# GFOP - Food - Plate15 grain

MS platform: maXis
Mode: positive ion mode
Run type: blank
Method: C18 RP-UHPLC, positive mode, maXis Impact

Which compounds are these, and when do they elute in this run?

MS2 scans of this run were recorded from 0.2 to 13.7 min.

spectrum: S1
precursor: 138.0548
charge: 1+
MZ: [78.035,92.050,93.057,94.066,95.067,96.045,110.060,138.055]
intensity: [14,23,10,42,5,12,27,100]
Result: Ion formula C7H8NO2+; adduct and structure open. Likely class: Pyridines and derivatives. Retention time: 0.3 min.
Assigned peaks: 138.055 = C7H8NO2+ (precursor); 110.060 = C6H8NO+; 96.045 = C5H6NO+; 94.066 = C6H8N+; 93.057 = C6H7N+•; 92.050 = C6H6N+; 78.035 = C5H4N+

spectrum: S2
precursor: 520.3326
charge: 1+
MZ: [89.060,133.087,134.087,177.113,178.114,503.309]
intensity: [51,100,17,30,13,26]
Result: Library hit: undecaethylene glycol; C22H46O12; [M+NH4]+; OCCOCCOCCOCCOCCOCCOCCOCCOCCOCCOCCO. Retention time: 3.7 min.
Assigned peaks: 89.060 = C4H9O2+ from *CCOCCO

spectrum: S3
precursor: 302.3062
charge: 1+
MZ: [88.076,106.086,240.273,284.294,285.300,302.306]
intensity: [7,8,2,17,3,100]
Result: Ion formula C18H40NO2+; adduct and structure open. Likely class: Fatty Acyls. Retention time: 6.4 min.
Assigned peaks: 302.306 = C18H40NO2+ (precursor); 284.294 = C18H38NO+

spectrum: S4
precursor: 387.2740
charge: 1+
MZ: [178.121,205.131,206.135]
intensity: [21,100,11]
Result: Ion formula C20H36N4NaO2+; adduct and structure open. Retention time: 4.1 min.
Assigned peaks: 205.131 = C10H18N2NaO+; 178.121 = C9H17NNaO+

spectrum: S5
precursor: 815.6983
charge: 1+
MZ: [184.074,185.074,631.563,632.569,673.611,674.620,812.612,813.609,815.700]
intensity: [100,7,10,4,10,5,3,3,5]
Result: SM 42:1;O2, C47H95N2O6P, [M+H]+; sphingomyelin by its class-specific fragments. Sum composition; the individual chains are not resolved. Retention time: 10.4 min.
Assigned peaks: 815.700 = C47H96N2O6P+ (precursor); 674.620 = C40H85NO4P+; 184.074 = C5H15NO4P+

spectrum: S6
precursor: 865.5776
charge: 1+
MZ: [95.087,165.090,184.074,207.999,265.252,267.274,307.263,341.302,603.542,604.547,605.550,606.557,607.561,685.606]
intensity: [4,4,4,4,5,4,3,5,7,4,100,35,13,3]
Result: C45H86O13P+; most likely C45H85O13P as [M+H]+. No structure assigned. Likely class: Glycerophospholipids. Retention time: 9.7 min.
Assigned peaks: 605.550 = C39H73O4+; 265.252 = C18H33O+
